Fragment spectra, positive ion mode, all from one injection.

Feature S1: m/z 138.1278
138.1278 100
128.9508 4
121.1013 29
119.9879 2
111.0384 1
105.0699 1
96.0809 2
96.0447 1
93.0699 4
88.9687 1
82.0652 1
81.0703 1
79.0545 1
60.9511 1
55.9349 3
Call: The ion is C9H16N+. Eluted at 0.5 min.
Peak assignments: 82.0652 C5H8N+ (loss of C4H8); 93.0699 C7H9+ (loss of C2H7N); 96.0809 C6H10N+ (loss of C3H6); 121.1013 C9H13+ (loss of NH3); 138.1278 precursor

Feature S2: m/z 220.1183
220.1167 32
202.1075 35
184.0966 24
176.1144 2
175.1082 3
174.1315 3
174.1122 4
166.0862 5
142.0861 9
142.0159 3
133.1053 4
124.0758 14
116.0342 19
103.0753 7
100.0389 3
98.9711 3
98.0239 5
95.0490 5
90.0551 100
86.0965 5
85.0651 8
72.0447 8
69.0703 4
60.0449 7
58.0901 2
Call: Neutral formula C9H17NO5 ([M+H]+); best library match pantothenic acid, SMILES CC(C)(CO)C(O)C(=O)NCCC(=O)O. Compound class: Organic oxygen compounds / Organooxygen compounds. Eluted at 0.6 min.
Peak assignments: 69.0703 C5H9+; 72.0447 C3H6NO+; 85.0651 C5H9O+; 86.0965 C5H12N+; 90.0551 C3H8NO2+; 95.0490 C6H7O+; 98.0239 C4H4NO2+; 100.0389 C4H6NO2+; 103.0753 C5H11O2+ from *C(O)C(C)(C)CO; 116.0342 C4H6NO3+ from *C(=O)NCCC(=O)O; 124.0758 C7H10NO+ (loss of C2H8O4); 142.0861 C7H12NO2+ (loss of C2H6O3); 166.0862 C9H12NO2+ (loss of 3 H2O); 174.1122 C8H16NO3+ (loss of CH2O2); 184.0966 C9H14NO3+ (loss of 2 H2O); 202.1075 C9H16NO4+ (loss of H2O); 220.1167 precursor

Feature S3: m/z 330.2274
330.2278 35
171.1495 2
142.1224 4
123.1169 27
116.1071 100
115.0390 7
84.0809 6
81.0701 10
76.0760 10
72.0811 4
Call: Likely formula C17H31NO5 ([M+H]+, ion C17H32NO5+). Eluted at 2.6 min.
Possible structures for C17H31NO5 [M+H]+ (probability): COCCN1C(C)(C)CC(OC(=O)CCCC(=O)O)CC1(C)C (in silico) (0.09); COCCN1C(C)(C)CC(OC(=O)CCC(=O)OC)CC1(C)C (in silico) (0.06); other (0.85)
Peak assignments: 76.0760 C3H10NO+; 81.0701 C6H9+; 84.0809 C5H10N+; 115.0390 C5H7O3+; 116.1071 C6H14NO+; 123.1169 C9H15+; 142.1224 C8H16NO+; 330.2278 precursor

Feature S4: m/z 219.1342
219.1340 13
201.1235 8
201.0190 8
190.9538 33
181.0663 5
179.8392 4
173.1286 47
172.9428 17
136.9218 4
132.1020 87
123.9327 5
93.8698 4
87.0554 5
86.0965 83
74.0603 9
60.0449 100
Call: Level 2: Serylleucine | C9H18N2O4 | [M+H]+ | C(C)(C)CC(NC(=O)C(N)CO)C(=O)O Regioisomers cannot be ruled out by MS2. Class: Organic acids and derivatives > Carboxylic acids and derivatives. Eluted at 0.6 min.
Peak assignments: 60.0449 C2H6NO+; 86.0965 C5H12N+; 87.0554 C3H7N2O+; 132.1020 C6H14NO2+ (loss of C3H5NO2); 173.1286 C8H17N2O2+ (loss of CH2O2); 201.1235 C9H17N2O3+ (loss of H2O); 219.1340 precursor

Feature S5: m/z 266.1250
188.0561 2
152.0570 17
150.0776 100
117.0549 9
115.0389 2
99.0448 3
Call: Likely formula C11H15N5O3 ([M+H]+, ion C11H16N5O3+). Class: Purine nucleosides. Eluted at 0.5 min.
Peak assignments: 117.0549 C5H9O3+; 150.0776 C6H8N5+; 152.0570 C5H6N5O+

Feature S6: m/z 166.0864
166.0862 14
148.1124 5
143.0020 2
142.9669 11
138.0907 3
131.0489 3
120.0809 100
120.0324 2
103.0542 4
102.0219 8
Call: The ion is C9H12NO2+. Class: Carboxylic acids and derivatives. Eluted at 0.5 min.
Peak assignments: 120.0809 C8H10N+ (loss of CH2O2); 166.0862 precursor

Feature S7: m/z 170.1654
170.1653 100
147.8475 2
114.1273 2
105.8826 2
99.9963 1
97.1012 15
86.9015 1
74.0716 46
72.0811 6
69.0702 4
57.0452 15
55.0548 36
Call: Likely formula C9H19N3 ([M+H]+, ion C9H20N3+). Class: Organonitrogen compounds. Eluted at 3.3 min.
Possible structures for C9H19N3 [M+H]+ (probability): 2-methyl-1-(2,2,3,3-tetramethylcyclopropyl)guanidine, CN=C(N)NC1C(C)(C)C1(C)C (0.24); 2-methyl-1-[(1-propan-2-ylcyclopropyl)methyl]guanidine, CN=C(N)NCC1(C(C)C)CC1 (0.07); other (0.69)
Peak assignments: 55.0548 C4H7+; 57.0452 C2H5N2+; 69.0702 C5H9+; 72.0811 C4H10N+ (loss of C5H10N2); 97.1012 C7H13+ (loss of C2H7N3); 114.1273 C7H16N+ (loss of C2H4N2); 170.1653 precursor

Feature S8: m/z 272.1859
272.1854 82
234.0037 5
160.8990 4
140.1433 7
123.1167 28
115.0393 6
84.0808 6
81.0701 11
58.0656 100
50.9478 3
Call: Likely formula C14H25NO4 ([M+H]+, ion C14H26NO4+). Class: Fatty Acyls. Eluted at 2.2 min.
Possible structures for C14H25NO4 [M+H]+ (probability): COC(=O)CCC(=O)OC1CC(C)(C)NC(C)(C)C1 (0.25); CC1(C)CC(OC(=O)CCCC(=O)O)CC(C)(C)N1 (0.23); CC(CC(=O)OC1CC(C)(C)NC(C)(C)C1)C(=O)O (0.04); other (0.48)
Peak assignments: 58.0656 C3H8N+; 81.0701 C6H9+; 84.0808 C5H10N+; 115.0393 C5H7O3+; 123.1167 C9H15+; 140.1433 C9H18N+; 272.1854 precursor

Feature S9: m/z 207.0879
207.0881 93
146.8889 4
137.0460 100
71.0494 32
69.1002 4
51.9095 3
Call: Likely formula C9H10N4O2 ([M+H]+, ion C9H11N4O2+). Eluted at 0.6 min.
Peak assignments: 71.0494 C4H7O+; 137.0460 C5H5N4O+ (loss of C4H6O); 207.0881 precursor

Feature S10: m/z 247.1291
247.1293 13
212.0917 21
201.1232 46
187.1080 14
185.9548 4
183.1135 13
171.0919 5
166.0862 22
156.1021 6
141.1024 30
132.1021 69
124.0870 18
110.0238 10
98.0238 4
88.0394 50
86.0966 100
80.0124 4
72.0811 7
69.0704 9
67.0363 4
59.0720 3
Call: [M+H]+ of C10H18N2O5. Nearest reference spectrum aspartylleucine, CC(C)CC(NC(=O)C(N)CC(=O)O)C(=O)O; the fit is partial, so an isomer is as likely. Eluted at 0.6 min.
Peak assignments: 69.0704 C5H9+; 72.0811 C4H10N+; 86.0966 C5H12N+; 88.0394 C3H6NO2+; 98.0238 C4H4NO2+; 110.0238 C5H4NO2+; 132.1021 C6H14NO2+; 141.1024 C7H13N2O+; 156.1021 C8H14NO2+ (loss of C2H5NO3); 166.0862 C9H12NO2+ (loss of CH7NO3); 183.1135 C9H15N2O2+ (loss of CH2O2 + H2O); 187.1080 C8H15N2O3+ (loss of C2H4O2); 201.1232 C9H17N2O3+ (loss of CH2O2); 212.0917 C10H14NO4+ (loss of H2O + NH3); 247.1293 precursor

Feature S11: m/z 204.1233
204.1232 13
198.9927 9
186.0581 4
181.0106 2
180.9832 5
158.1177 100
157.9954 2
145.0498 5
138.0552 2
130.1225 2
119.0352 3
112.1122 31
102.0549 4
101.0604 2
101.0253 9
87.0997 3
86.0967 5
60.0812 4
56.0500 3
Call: The ion is C9H18NO4+. Class: Carboxylic acids and derivatives. Eluted at 0.5 min.
Peak assignments: 60.0812 C3H10N+; 86.0967 C5H12N+; 102.0549 C4H8NO2+; 112.1122 C7H14N+ (loss of C2H4O4); 145.0498 C6H9O4+ (loss of C3H9N); 158.1177 C8H16NO2+ (loss of CH2O2); 204.1232 precursor

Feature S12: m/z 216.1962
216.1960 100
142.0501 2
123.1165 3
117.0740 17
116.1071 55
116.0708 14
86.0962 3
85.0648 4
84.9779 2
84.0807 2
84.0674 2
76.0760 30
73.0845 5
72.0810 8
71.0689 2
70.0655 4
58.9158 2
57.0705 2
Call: Likely formula C12H25NO2 ([M+H]+, ion C12H26NO2+). Eluted at 0.5 min.
Possible structures (probability): 1-(2-hydroxypropyl)-2,2,6,6-tetramethylpiperidin-4-ol, CC(O)CN1C(C)(C)CC(O)CC1(C)C as [M+H]+ (0.15); 1-(3-hydroxypropyl)-2,2,6,6-tetramethylpiperidin-4-ol, CC1(C)CC(O)CC(C)(C)N1CCCO as [M+H]+ (in silico) (0.08); CC1(C)CC(O)CC(C)(C)[N+]1(C)CCO as [M]+ (0.03); other (0.74)
Peak assignments: 70.0655 C4H8N+; 72.0810 C4H10N+; 76.0760 C3H10NO+; 84.0807 C5H10N+; 85.0648 C5H9O+; 86.0962 C5H12N+; 116.0708 C5H10NO2+; 116.1071 C6H14NO+; 123.1165 C9H15+ (loss of C3H11NO2); 216.1960 precursor

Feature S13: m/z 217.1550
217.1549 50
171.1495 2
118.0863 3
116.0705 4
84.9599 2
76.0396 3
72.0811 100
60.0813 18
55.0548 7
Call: The ion is C10H21N2O3+. Class: Carboxylic acids and derivatives. Eluted at 0.5 min.
Peak assignments: 55.0548 C4H7+; 60.0813 C3H10N+; 72.0811 C4H10N+; 116.0705 C5H10NO2+; 217.1549 precursor

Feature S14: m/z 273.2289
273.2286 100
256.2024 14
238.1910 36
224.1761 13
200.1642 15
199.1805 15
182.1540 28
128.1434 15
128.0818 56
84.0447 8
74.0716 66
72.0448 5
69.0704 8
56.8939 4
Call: Ion formula probably C13H29N4O2+. Eluted at 3.2 min.
Possible structures for C13H28N4O2 [M+H]+ (probability): 3-carbamimidamido-N-(2-methoxyheptyl)-2-methylpropanamide, CCCCCC(CNC(=O)C(C)CNC(=N)N)OC (0.39); CCCCCC(CNC(=O)C(C)CNC=NN)OC (0.06); other (0.55)
Peak assignments: 69.0704 C5H9+; 72.0448 C3H6NO+; 84.0447 C4H6NO+; 128.0818 C5H10N3O+; 128.1434 C8H18N+; 182.1540 C11H20NO+ (loss of C2H9N3O); 199.1805 C11H23N2O+ (loss of C2H6N2O); 200.1642 C11H22NO2+ (loss of C2H7N3); 224.1761 C12H22N3O+ (loss of CH7NO); 238.1910 C13H24N3O+ (loss of H2O + NH3); 256.2024 C13H26N3O2+ (loss of NH3); 273.2286 precursor

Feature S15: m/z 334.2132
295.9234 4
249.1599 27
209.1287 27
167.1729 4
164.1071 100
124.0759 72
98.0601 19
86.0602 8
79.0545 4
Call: Likely formula C18H27N3O3 ([M+H]+, ion C18H28N3O3+). Eluted at 2.8 min.
Possible structures for C18H27N3O3 [M+H]+ (probability): O=C1CCCN1C=CCC(CCN1CCCC1=O)N1CCCC1=O (in silico) (0.07); O=C1CCCN1C1CC(N2CCCC2=O)CC(N2CCCC2=O)C1 (in silico) (0.03); other (0.90)
Peak assignments: 86.0602 C4H8NO+; 98.0601 C5H8NO+; 124.0759 C7H10NO+; 164.1071 C10H14NO+; 209.1287 C11H17N2O2+; 249.1599 C14H21N2O2+ (loss of C4H7NO)

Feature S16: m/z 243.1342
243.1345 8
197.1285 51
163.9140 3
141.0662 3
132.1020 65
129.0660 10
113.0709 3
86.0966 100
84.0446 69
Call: Likely formula C11H18N2O4 ([M+H]+, ion C11H19N2O4+). Class: Carboxylic acids and derivatives. Eluted at 0.6 min.
Possible structures for C11H18N2O4 [M+H]+ (probability): 3-(5-butan-2-yl-3,6-dioxopiperazin-2-yl)propanoic acid, CCC(C)C1NC(=O)C(CCC(=O)O)NC1=O (0.06); PyroglutamylIsoleucine, CCC(C)C(NC(=O)C1CCC(=O)N1)C(=O)O (0.06); Pyroglutamylleucine, CC(C)CC(NC(=O)C1CCC(=O)N1)C(=O)O (0.05); other (0.83)
Peak assignments: 84.0446 C4H6NO+; 86.0966 C5H12N+; 129.0660 C5H9N2O2+; 132.1020 C6H14NO2+; 197.1285 C10H17N2O2+ (loss of CH2O2); 243.1345 precursor

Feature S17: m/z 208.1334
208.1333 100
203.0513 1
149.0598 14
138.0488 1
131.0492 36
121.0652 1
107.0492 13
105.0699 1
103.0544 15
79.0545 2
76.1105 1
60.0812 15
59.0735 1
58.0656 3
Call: The ion is C12H18NO2+. Eluted at 0.6 min.
Peak assignments: 58.0656 C3H8N+; 60.0812 C3H10N+; 79.0545 C6H7+; 103.0544 C8H7+; 107.0492 C7H7O+; 131.0492 C9H7O+ (loss of C3H11NO); 149.0598 C9H9O2+ (loss of C3H9N); 208.1333 precursor

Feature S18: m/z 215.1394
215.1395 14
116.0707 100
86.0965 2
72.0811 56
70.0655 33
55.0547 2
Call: Valylproline, C10H18N2O3, [M+H]+, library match (level 2). SMILES CC(C)C(N)C(=O)N1CCCC1C(=O)O. Eluted at 0.5 min.
Peak assignments: 55.0547 C4H7+; 70.0655 C4H8N+ pyrrolinium (proline/pyrrolidine immonium); 72.0811 C4H10N+ valine immonium; 86.0965 C5H12N+; 116.0707 C5H10NO2+ from *N1CCCC1C(=O)O; 215.1395 precursor

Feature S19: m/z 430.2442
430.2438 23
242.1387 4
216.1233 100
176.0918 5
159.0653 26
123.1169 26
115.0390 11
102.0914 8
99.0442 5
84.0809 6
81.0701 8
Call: The ion is C21H36NO8+. Class: Carboxylic acids and derivatives. Eluted at 3.1 min.
Peak assignments: 81.0701 C6H9+; 84.0809 C5H10N+; 99.0442 C5H7O2+; 102.0914 C5H12NO+; 115.0390 C5H7O3+; 123.1169 C9H15+; 159.0653 C7H11O4+; 176.0918 C7H14NO4+; 216.1233 C10H18NO4+; 430.2438 precursor

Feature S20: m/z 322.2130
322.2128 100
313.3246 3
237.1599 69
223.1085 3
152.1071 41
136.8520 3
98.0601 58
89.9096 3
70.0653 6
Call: Likely formula C17H27N3O3 ([M+H]+, ion C17H28N3O3+). Eluted at 2.5 min.
Peak assignments: 70.0653 C4H8N+; 98.0601 C5H8NO+; 152.1071 C9H14NO+; 223.1085 C11H15N2O3+ (loss of C6H13N); 237.1599 C13H21N2O2+ (loss of C4H7NO); 322.2128 precursor

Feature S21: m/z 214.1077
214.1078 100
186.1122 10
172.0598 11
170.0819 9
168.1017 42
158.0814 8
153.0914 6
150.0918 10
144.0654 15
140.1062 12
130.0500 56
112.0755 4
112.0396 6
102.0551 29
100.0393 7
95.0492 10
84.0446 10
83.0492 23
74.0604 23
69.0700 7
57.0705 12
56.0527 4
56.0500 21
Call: The ion is C10H16NO4+. Class: Carboxylic acids and derivatives. Eluted at 2.9 min.
Peak assignments: 56.0500 C3H6N+; 57.0705 C4H9+; 69.0700 C5H9+; 74.0604 C3H8NO+; 83.0492 C5H7O+; 84.0446 C4H6NO+; 95.0492 C6H7O+; 100.0393 C4H6NO2+; 102.0551 C4H8NO2+; 112.0396 C5H6NO2+; 112.0755 C6H10NO+; 130.0500 C5H8NO3+ (loss of C5H8O); 140.1062 C8H14NO+ (loss of C2H2O3); 144.0654 C6H10NO3+ (loss of C4H6O); 150.0918 C9H12NO+ (loss of CH2O2 + H2O); 153.0914 C9H13O2+ (loss of CH3NO2); 158.0814 C7H12NO3+ (loss of C3H4O); 168.1017 C9H14NO2+ (loss of CH2O2); 170.0819 C8H12NO3+ (loss of C2H4O); 172.0598 C7H10NO4+ (loss of C3H6); 186.1122 C9H16NO3+ (loss of CO); 214.1078 precursor

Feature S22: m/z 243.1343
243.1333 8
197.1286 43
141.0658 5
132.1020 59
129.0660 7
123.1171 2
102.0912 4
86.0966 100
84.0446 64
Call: The ion is C11H19N2O4+. Eluted at 2.3 min.
Peak assignments: 84.0446 C4H6NO+; 86.0966 C5H12N+; 102.0912 C5H12NO+; 129.0660 C5H9N2O2+; 132.1020 C6H14NO2+; 141.0658 C6H9N2O2+; 197.1286 C10H17N2O2+ (loss of CH2O2); 243.1333 precursor

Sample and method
Source given for the study: environmental samples
Mass spectrometer: Q Exactive
Study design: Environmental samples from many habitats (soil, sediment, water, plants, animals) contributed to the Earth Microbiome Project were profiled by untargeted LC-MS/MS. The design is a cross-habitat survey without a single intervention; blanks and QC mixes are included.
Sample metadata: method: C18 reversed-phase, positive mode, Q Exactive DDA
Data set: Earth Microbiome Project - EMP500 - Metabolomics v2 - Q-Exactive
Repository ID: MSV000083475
